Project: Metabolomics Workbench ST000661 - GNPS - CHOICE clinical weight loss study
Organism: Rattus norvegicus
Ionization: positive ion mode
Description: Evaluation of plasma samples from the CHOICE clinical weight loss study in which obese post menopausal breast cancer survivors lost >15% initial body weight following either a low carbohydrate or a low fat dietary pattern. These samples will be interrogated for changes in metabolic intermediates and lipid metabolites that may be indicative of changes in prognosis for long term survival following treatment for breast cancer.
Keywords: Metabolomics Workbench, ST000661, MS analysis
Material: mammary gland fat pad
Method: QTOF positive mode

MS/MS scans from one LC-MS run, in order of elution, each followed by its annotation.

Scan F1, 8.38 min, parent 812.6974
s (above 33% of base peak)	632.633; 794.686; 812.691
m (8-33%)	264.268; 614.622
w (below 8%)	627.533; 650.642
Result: [M+H]+ of HexCer 18:1;O2/24:0, C48H93NO8 (rule-based lipid annotation).
Fragment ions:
  264.268 C18H34N+
  614.622 C42H80NO+
  632.633 C42H82NO2+
  794.686 C48H92NO7+ (H2O lost)
  812.691 C48H94NO8+ precursor

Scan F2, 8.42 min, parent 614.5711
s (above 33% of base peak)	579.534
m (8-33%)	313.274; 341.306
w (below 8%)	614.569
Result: Best ion formula, uncertain: C37H76NO5+.
Fragment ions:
  313.274 C19H37O3+
  341.306 C21H41O3+
  579.534 C37H71O4+ (H2O + NH3 lost)
  614.569 C37H76NO5+ precursor

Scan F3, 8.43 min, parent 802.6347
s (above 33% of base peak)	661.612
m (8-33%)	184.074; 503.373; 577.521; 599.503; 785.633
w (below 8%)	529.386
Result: The ion is C45H89NO8P+. Class: Glycerophospholipids. (p = 0.93).
Fragment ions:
  184.074 C5H15NO4P+
  529.386 C26H58O8P+
  577.521 C37H69O4+
  661.612 C43H81O4+

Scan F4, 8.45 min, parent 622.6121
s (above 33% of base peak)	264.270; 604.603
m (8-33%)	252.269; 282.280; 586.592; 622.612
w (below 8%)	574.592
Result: Fragments are those of a ceramide. Mass fits Cer 18:1;O2/22:0, C40H79NO3, as [M+H]+.
Fragment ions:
  252.269 C17H34N+
  264.270 C18H34N+
  282.280 C18H36NO+
  574.592 C39H76NO+ (CH4O2 lost)
  586.592 C40H76NO+ (2 H2O lost)
  604.603 C40H78NO2+ (H2O lost)
  622.612 C40H80NO3+ precursor

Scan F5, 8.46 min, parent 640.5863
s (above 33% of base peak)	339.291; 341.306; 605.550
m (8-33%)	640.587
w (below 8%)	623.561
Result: DG 18:0_18:1, C39H74O5, [M+NH4]+; diacylglycerol by its class-specific fragments.
Fragment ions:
  339.291 C21H39O3+
  341.306 C21H41O3+
  605.550 C39H73O4+ (H2O + NH3 lost)
  623.561 C39H75O5+ (NH3 lost)
  640.587 C39H78NO5+ precursor

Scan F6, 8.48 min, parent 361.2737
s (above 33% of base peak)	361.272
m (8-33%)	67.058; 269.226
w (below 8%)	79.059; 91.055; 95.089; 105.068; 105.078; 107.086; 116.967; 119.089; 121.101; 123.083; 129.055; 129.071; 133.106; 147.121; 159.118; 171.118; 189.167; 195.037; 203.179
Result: The ion is C23H37O3+. May be an in-source fragment. (p = 0.99).
Fragment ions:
  91.055 C7H7+
  107.086 C8H11+
  121.101 C9H13+
  129.055 C6H9O3+
  129.071 C10H9+
  171.118 C13H15+
  203.179 C15H23+
  269.226 C20H29+ (C3H8O3 lost)
  361.272 C23H37O3+ precursor

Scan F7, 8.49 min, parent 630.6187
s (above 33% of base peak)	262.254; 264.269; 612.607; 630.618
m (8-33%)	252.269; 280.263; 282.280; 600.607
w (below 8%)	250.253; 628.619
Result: The ion is C42H80NO2+. (p = 1.00).
Fragment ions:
  250.253 C17H32N+
  252.269 C17H34N+
  262.254 C18H32N+
  264.269 C18H34N+
  280.263 C18H34NO+
  282.280 C18H36NO+
  600.607 C41H78NO+ (CH2O lost)
  612.607 C42H78NO+ (H2O lost)
  630.618 C42H80NO2+ precursor

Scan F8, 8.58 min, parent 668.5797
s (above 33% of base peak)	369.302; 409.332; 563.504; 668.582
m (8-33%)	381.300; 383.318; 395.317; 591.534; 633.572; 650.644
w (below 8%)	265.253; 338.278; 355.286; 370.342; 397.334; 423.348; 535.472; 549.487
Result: The ion is C40H78NO6+. (p = 0.97).
Fragment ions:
  265.253 C18H33O+
  355.286 C21H39O4+
  369.302 C22H41O4+
  381.300 C23H41O4+
  383.318 C23H43O4+
  395.317 C24H43O4+
  397.334 C24H45O4+
  409.332 C25H45O4+
  423.348 C26H47O4+
  535.472 C34H63O4+
  549.487 C35H65O4+
  563.504 C36H67O4+
  591.534 C38H71O4+ (C2H7NO2 lost)
  633.572 C40H75NO4+•
  668.582 C40H78NO6+ precursor

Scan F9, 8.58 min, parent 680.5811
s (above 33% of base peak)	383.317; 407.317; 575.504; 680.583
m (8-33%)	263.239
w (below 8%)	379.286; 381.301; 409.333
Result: Likely formula C41H74O6 ([M+NH4]+, ion C41H78NO6+). Class: Glycerolipids. (p = 1.00).
Fragment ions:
  263.239 C18H31O+
  379.286 C23H39O4+
  381.301 C23H41O4+
  383.317 C23H43O4+
  407.317 C25H43O4+
  409.333 C25H45O4+
  575.504 C37H67O4+
  680.583 C41H78NO6+ precursor

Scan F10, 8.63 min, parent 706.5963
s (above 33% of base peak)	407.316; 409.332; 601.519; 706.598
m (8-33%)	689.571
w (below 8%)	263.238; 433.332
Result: Likely formula C43H76O6 ([M+NH4]+, ion C43H80NO6+). (p = 1.00).
Fragment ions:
  263.238 C18H31O+
  407.316 C25H43O4+
  409.332 C25H45O4+
  433.332 C27H45O4+
  601.519 C39H69O4+
  689.571 C43H77O6+ (NH3 lost)
  706.598 C43H80NO6+ precursor

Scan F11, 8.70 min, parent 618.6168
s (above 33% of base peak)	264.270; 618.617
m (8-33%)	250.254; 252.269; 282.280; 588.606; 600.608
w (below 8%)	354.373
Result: The ion is C41H80NO2+. (p = 1.00).
Fragment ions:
  250.254 C17H32N+
  252.269 C17H34N+
  264.270 C18H34N+
  282.280 C18H36NO+
  354.373 C23H48NO+
  588.606 C40H78NO+ (CH2O lost)
  600.608 C41H78NO+ (H2O lost)
  618.617 C41H80NO2+ precursor

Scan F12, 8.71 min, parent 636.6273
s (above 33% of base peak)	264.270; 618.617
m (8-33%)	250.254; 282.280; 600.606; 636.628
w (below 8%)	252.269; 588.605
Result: ceramide; Cer 18:1;O2/23:0; C41H81NO3; [M+H]+. Double-bond positions are not determined.
Fragment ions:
  250.254 C17H32N+
  252.269 C17H34N+
  264.270 C18H34N+
  282.280 C18H36NO+
  600.606 C41H78NO+ (2 H2O lost)
  618.617 C41H80NO2+ (H2O lost)
  636.628 C41H82NO3+ precursor

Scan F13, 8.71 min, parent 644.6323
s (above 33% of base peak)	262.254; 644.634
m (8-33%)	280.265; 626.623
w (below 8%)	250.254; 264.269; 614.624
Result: The ion is C43H82NO2+. (p = 0.97).
Fragment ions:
  250.254 C17H32N+
  262.254 C18H32N+
  264.269 C18H34N+
  280.265 C18H34NO+
  614.624 C42H80NO+ (CH2O lost)
  626.623 C43H80NO+ (H2O lost)
  644.634 C43H82NO2+ precursor

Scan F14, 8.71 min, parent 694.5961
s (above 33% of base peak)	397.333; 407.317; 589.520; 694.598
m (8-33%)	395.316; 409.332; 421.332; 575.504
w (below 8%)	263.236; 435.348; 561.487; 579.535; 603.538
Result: Level 3: TG 39:2 | C42H76O6 | [M+NH4]+.
Fragment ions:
  263.236 C18H31O+
  395.316 C24H43O4+
  397.333 C24H45O4+
  407.317 C25H43O4+
  409.332 C25H45O4+
  421.332 C26H45O4+
  435.348 C27H47O4+
  561.487 C36H65O4+
  575.504 C37H67O4+
  579.535 C37H71O4+
  589.520 C38H69O4+
  603.538 C39H71O4+ (C3H9NO2 lost)
  694.598 C42H80NO6+ precursor

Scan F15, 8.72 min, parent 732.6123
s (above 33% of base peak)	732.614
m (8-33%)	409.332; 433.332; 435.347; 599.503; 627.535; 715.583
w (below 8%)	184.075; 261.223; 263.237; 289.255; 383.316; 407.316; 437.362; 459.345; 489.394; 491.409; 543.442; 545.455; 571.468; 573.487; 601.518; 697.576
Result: [M+NH4]+ of TG 42:4, C45H78O6 (rule-based lipid annotation).
Fragment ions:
  261.223 C18H29O+
  263.237 C18H31O+
  289.255 C20H33O+
  383.316 C23H43O4+
  407.316 C25H43O4+
  409.332 C25H45O4+
  433.332 C27H45O4+
  435.347 C27H47O4+
  437.362 C27H49O4+
  489.394 C31H53O4+
  491.409 C31H55O4+
  543.442 C35H59O4+
  545.455 C35H61O4+
  573.487 C37H65O4+
  599.503 C39H67O4+
  601.518 C39H69O4+
  627.535 C41H71O4+
  697.576 C45H77O5+ (H2O + NH3 lost)
  732.614 C45H82NO6+ precursor

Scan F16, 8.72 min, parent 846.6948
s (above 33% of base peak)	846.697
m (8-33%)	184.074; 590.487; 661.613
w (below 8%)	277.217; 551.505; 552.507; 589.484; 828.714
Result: PC 40:0, C48H96NO8P, [M+H]+; phosphatidylcholine by its class-specific fragments.
Fragment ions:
  184.074 C5H15NO4P+
  277.217 C18H29O2+
  551.505 C35H67O4+
  661.613 C43H81O4+
  846.697 C48H97NO8P+ precursor

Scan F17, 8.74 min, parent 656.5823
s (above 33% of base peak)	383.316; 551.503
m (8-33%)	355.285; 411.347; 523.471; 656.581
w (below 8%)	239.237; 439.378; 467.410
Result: triacylglycerol; TG 36:0; C39H74O6; [M+NH4]+.
Fragment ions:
  239.237 C16H31O+
  355.285 C21H39O4+
  383.316 C23H43O4+
  411.347 C25H47O4+
  439.378 C27H51O4+
  467.410 C29H55O4+
  523.471 C33H63O4+
  551.503 C35H67O4+
  656.581 C39H78NO6+ precursor

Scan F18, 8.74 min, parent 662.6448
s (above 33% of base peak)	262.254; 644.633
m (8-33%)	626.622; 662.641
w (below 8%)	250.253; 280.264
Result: Likely formula C43H83NO3 ([M+H]+, ion C43H84NO3+). (p = 0.98).
Fragment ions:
  250.253 C17H32N+
  262.254 C18H32N+
  280.264 C18H34NO+
  626.622 C43H80NO+ (2 H2O lost)
  644.633 C43H82NO2+ (H2O lost)
  662.641 C43H84NO3+ precursor
